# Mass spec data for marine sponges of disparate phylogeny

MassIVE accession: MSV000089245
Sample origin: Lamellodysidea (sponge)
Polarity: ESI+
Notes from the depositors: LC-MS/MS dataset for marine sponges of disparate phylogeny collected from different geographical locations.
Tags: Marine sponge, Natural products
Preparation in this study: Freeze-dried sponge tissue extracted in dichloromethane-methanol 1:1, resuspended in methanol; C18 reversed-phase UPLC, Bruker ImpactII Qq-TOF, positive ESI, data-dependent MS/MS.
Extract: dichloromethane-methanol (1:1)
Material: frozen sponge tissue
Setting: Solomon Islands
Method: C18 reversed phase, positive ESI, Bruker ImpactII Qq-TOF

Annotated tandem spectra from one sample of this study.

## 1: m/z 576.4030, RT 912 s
strong (>30%): 435.3831 [C28H51O3+ (loss of C2H8NO4P)] 436.3864
medium (5-30%): 576.4012 [precursor] 129.0546 [C6H9O3+] 95.0859 [C7H11+] 119.0853 [C9H11+] 421.3664 [C27H49O3+ (loss of C3H10NO4P)] 81.0704 [C6H9+] 109.1017 [C8H13+] 97.1017 [C7H13+]
weak (<5%): 93.0704 [C7H9+] 133.1010 107.0855 97.0647 343.3345 437.3921
Composition C30H59NO7P+; not identified further. Estimated probability 0.97.

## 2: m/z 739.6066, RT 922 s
strong (>30%): 381.2966 [C21H42NaO4+]
medium (5-30%): 379.2817 [C21H40NaO4+] 382.3006 380.2847
weak (<5%): 383.3039 184.0734
Composition C42H84NaO8+; not identified further. Estimated probability 0.96.

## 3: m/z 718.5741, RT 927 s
strong (>30%): 184.0731 [C5H15NO4P+]
medium (5-30%): 718.5742 [precursor] 185.0765
weak (<5%): 437.3029 86.0974 124.9995
Level 3: PC O-32:1 | C40H80NO7P | [M+H]+.

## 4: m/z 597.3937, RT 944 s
strong (>30%): 147.1167 [C11H15+] 597.3910 [precursor] 119.0855 [C9H11+] 145.1009 [C11H13+] 173.1321 [C13H17+]
medium (5-30%): 109.1014 [C8H13+] 107.0858 [C8H11+] 133.1010 157.1008 [C12H13+] 197.1320 [C15H17+] 105.0701 [C8H9+] 135.0803 [C9H11O+] 171.1167 [C13H15+] 159.1163 [C12H15+] 201.1271 [C14H17O+] 209.1323 [C16H17+] 135.1169 [C10H15+] 121.1012 [C9H13+] 161.1322 [C12H17+] 131.0853 [C10H11+] 143.0849 [C11H11+] 183.1164 [C14H15+] 195.1169 [C15H15+] 185.1326 [C14H17+] 148.1199 93.0701 [C7H9+] 379.2625 [C26H35O2+] 211.1475 [C16H19+] 189.1264 [C13H17O+] 504.3226 133.0645 [C9H9O+] 223.1477 [C17H19+] 169.1007 [C13H13+] 199.1474 [C15H19+] 285.1846 [C19H25O2+] 219.1373 [C14H19O2+]
Composition C40H53O4+; not identified further. Estimated probability 1.00.

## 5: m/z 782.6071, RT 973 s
strong (>30%): 184.0732 [C5H15NO4P+]
medium (5-30%): 782.6071 [precursor] 196.0729 [C6H15NO4P+] 185.0765
weak (<5%): 125.0004 86.0967
Tentative composition C45H85NO7P+. Estimated probability 0.85.

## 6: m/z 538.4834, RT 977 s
strong (>30%): 538.4829 [precursor] 85.0289 [C4H5O2+]
medium (5-30%): 536.4072 364.3938 [C25H50N+ (loss of C8H14O4)] 144.1014 [C7H14NO2+]
weak (<5%): 365.3964 86.0320 382.4034 [C25H52NO+ (loss of C8H12O3)] 95.0857 [C7H11+]
Composition C33H64NO4+; not identified further. Estimated probability 0.94.

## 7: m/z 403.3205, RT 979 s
strong (>30%): 385.3101 [C26H41O2+ (loss of H2O)] 386.3134
medium (5-30%): 403.3198 [precursor] 155.0104 95.0856 [C7H11+] 81.0707 [C6H9+] 119.0858 [C9H11+] 105.0701 [C8H9+] 273.1852 [C18H25O2+ (loss of C8H18O)] 259.1692 [C17H23O2+ (loss of C9H20O)]
Composition C26H43O3+; not identified further. Estimated probability 0.99.

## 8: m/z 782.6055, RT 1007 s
strong (>30%): 184.0727 [C5H15NO4P+]
medium (5-30%): 196.0729 [C6H15NO4P+] 782.6057 [precursor]
weak (<5%): 185.0757 86.0965 124.9999 780.5916 98.0968
Tentative composition C45H85NO7P+. Estimated probability 0.85.

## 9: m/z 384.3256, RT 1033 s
strong (>30%): 384.3257 [precursor] 124.0754 [C7H10NO+]
medium (5-30%): 339.3042 [C25H39+ (loss of CH3NO)] 367.2999 [C26H39O+ (loss of NH3)] 136.0752 [C8H10NO+]
weak (<5%): 95.0860 [C7H11+] 131.0850 [C10H11+] 147.1158 [C11H15+] 125.0786 109.1017 [C8H13+] 185.1318 [C14H17+ (loss of C12H25NO)]
Composition C26H42NO+; not identified further. Estimated probability 0.97.

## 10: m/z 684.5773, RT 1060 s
strong (>30%): 684.5768 [precursor]
weak (<5%): 474.3787 [C26H52NO6+] 446.3463 [C24H48NO6+] 100.1115 [C6H14N+] 144.1013 [C7H14NO2+] 116.0708 [C5H10NO2+] 428.3367 [C24H46NO5+] 115.0866
C40H78NO7+; most likely C40H77NO7 as [M+H]+. No structure assigned. Estimated probability 0.97.

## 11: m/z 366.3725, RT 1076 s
strong (>30%): 366.3732 [precursor]
medium (5-30%): 349.3457 [C24H45O+ (loss of NH3)] 83.0857 [C6H11+] 97.1012 [C7H13+] 350.3490 95.0864 [C7H11+] 111.1169 [C8H15+] 331.3354 [C24H43+ (loss of H2O + NH3)] 107.0852 [C8H11+] 135.1172 [C10H15+] 69.0702 [C5H9+]
weak (<5%): 149.1311
Composition C24H48NO+; not identified further. Estimated probability 1.00.

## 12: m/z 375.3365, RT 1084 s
strong (>30%): 375.3364 [precursor] 109.0761 [C6H9N2+] 107.0604 [C6H7N2+]
medium (5-30%): 125.0708 [C6H9N2O+] 373.3217
weak (<5%): 110.0786 80.0505
Composition C24H43N2O+; not identified further. Estimated probability 0.99.
Possible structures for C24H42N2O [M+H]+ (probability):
N-(pyridin-3-ylmethyl)octadecanamide, CCCCCCCCCCCCCCCCCC(=O)NCc1cccnc1: 11%
none of these: 89%

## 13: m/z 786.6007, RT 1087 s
strong (>30%): 184.0726 [C5H15NO4P+]
medium (5-30%): 786.6010 [precursor] 196.0728 [C6H15NO4P+] 185.0759
weak (<5%): 124.9992 86.0962 146.9816 783.6063
Composition C44H85NO8P+; not identified further. Estimated probability 1.00.

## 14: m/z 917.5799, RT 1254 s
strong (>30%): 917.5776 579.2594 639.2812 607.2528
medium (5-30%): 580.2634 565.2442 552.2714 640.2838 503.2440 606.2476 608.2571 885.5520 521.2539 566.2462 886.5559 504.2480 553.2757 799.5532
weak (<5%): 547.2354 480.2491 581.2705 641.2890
No annotation.

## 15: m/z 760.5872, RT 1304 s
strong (>30%): 184.0725 [C5H15NO4P+]
medium (5-30%): 760.5832 [precursor] 185.0766
weak (<5%): 124.9998 [C2H6O4P+]
C42H83NO8P+; most likely C42H82NO8P as [M+H]+. No structure assigned. Estimated probability 0.96.

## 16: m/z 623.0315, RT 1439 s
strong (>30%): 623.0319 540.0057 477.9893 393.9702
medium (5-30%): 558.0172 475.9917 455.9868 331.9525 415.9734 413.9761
No confident match or formula.

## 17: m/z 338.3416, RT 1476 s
strong (>30%): 338.3409 [precursor]
medium (5-30%): 321.3150 [C22H41O+ (loss of NH3)] 97.1014 [C7H13+] 83.0866 230.1896 100.0759 [C5H10NO+] 107.0864
weak (<5%): 322.3168 95.0865 303.3048 [C22H39+ (loss of H2O + NH3)] 81.0699 [C6H9+] 109.1018 [C8H13+]
C22H44NO+; most likely C22H43NO as [M+H]+. No structure assigned. Likely class: Fatty Acyls. Estimated probability 0.92.
